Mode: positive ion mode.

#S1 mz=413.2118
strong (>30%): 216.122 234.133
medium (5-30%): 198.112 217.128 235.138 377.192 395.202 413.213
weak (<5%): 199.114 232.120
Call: Assigned ions: 234.133 C10H20NO5+, 216.122 C10H18NO4+. Likely formula C16H32N2O10 ([M+H]+, ion C16H33N2O10+). Likely class: Organooxygen compounds. RT = 1.1 min.
Ranked candidates for C16H32N2O10 [M+H]+: O=C(CNCCCCNCC(=O)C(O)C(O)C(O)CO)C(O)C(O)C(O)CO (in silico), p=0.06 | OC1COC(O)(CNCCCCNCC2(O)OCC(O)C(O)C2O)C(O)C1O (in silico), p=0.05 | none of these, p=0.89

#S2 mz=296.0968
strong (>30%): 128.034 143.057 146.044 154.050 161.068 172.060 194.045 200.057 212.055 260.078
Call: Fragment formulas: 260.078 C10H14NO7+, 212.055 C9H10NO5+, 200.057 C8H10NO5+, 194.045 C9H8NO4+, 154.050 C7H8NO3+, 128.034 C5H6NO3+. Likely formula C10H17NO9 ([M+H]+, ion C10H18NO9+). RT = 2.1 min.
Ranked candidates for C10H17NO9 [M+H]+: O=C(O)CC(NCC(=O)C(O)C(O)C(O)CO)C(=O)O, p=0.18 | none of these, p=0.82

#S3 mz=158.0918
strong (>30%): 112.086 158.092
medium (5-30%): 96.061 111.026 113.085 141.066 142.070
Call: Fragments: 141.066 C6H9N2O2+, 112.086 C5H10N3+. Likely formula C6H11N3O2 ([M+H]+, ion C6H12N3O2+). RT = 2.6 min.
Ranked candidates for C6H11N3O2 [M+H]+: 2-amino-5-(cyanoamino)pentanoic acid, N#CNCCCC(N)C(=O)O, p=0.44 | 2-amino-3-(2,3-dihydro-1H-imidazol-4-yl)propanoic acid, NC(CC1=CNCN1)C(=O)O, p=0.08 | none of these, p=0.48

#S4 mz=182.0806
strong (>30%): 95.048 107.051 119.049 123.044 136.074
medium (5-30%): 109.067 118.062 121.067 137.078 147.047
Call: Neutral losses: CH2O2 (formic acid (or H2O + CO)) to 136.074. Diagnostic: 136.074 tyrosine immonium. [M+H]+ of C9H11NO3. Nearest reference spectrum Tyrosine, NC(Cc1ccc(O)cc1)C(=O)O; the fit is partial, so an isomer is as likely. The isomer o-Tyrosine (NC(Cc1ccccc1O)C(=O)O) fits about as well. RT = 3.7 min

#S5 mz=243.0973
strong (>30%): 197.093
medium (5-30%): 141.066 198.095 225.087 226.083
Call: Assigned ions: 225.087 C10H13N2O4+, 197.093 C9H13N2O3+, 141.066 C6H9N2O2+. Likely formula C10H14N2O5 ([M+H]+, ion C10H15N2O5+). RT = 6.7 min.
Ranked candidates for C10H14N2O5 [M+H]+: O=C(O)CCC1NC(=O)C2CC(O)CN2C1=O (in silico), p=0.13 | O=C(O)C(O)CC1NC(=O)C2CCCN2C1=O (in silico), p=0.03 | none of these, p=0.84

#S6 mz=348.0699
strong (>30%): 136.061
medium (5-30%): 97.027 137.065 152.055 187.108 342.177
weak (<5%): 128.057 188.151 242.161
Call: adenosine 5'-monophosphate, Nc1ncnc2c1ncn2C1OC(COP(=O)(O)O)C(O)C1O or a close isomer (C10H14N5O7P, [M+H]+). RT = 7.0 min.
Ranked candidates for C10H14N5O7P [M+H]+: adenosine 5'-monophosphate, Nc1ncnc2c1ncn2C1OC(COP(=O)(O)O)C(O)C1O, p=0.44 | 3'-AMP, Nc1ncnc2c1ncn2C1OC(CO)C(OP(=O)(O)O)C1O, p=0.11 | 2'-Adenylic acid, Nc1ncnc2c1ncn2C1OC(CO)C(O)C1OP(=O)(O)O, p=0.08 | 9-(5-O-phosphono-ribofuranosyl)-9H-purin-2-amine, Nc1ncc2ncn(C3OC(COP(=O)(O)O)C(O)C3O)c2n1, p=0.06 | 7-(5-O-phosphono-ribofuranosyl)-7H-purin-2-amine, N=c1nc2ncn(C3OC(COP(=O)(O)O)C(O)C3O)c2c[nH]1, p=0.05 | none of these, p=0.26

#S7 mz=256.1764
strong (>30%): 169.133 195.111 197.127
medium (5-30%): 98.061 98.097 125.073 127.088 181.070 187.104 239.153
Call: Fragment formulas: 169.133 C9H17N2O+, 98.097 C6H12N+, 98.061 C5H8NO+. Likely formula C11H21N5O2 ([M+H]+, ion C11H22N5O2+). Likely class: Carboxylic acids and derivatives. RT = 7.8 min.
Ranked candidates for C11H21N5O2 [M+H]+: CC(C)C1NC(=O)C(CCCNC(=N)N)NC1=O (in silico), p=0.17 | none of these, p=0.83

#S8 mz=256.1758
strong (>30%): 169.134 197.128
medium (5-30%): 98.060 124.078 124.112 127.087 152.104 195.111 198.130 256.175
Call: Assigned ions: 197.128 C10H17N2O2+, 169.134 C9H17N2O+, 127.087 C6H11N2O+. Likely formula C11H21N5O2 ([M+H]+, ion C11H22N5O2+). Likely class: Carboxylic acids and derivatives. RT = 8.2 min.
Ranked candidates for C11H21N5O2 [M+H]+: CC(C)C1NC(=O)C(CCCNC(=N)N)NC1=O (in silico), p=0.17 | none of these, p=0.83

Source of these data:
Organism listed for the study: Colostethus panamansis
Acquired on: maXis
Study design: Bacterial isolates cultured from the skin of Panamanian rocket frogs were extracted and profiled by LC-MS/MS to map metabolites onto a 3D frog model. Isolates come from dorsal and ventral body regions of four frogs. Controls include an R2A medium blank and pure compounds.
Medium: R2A broth
Setting: dorsal skin
Extract: ethyl acetate
Dataset: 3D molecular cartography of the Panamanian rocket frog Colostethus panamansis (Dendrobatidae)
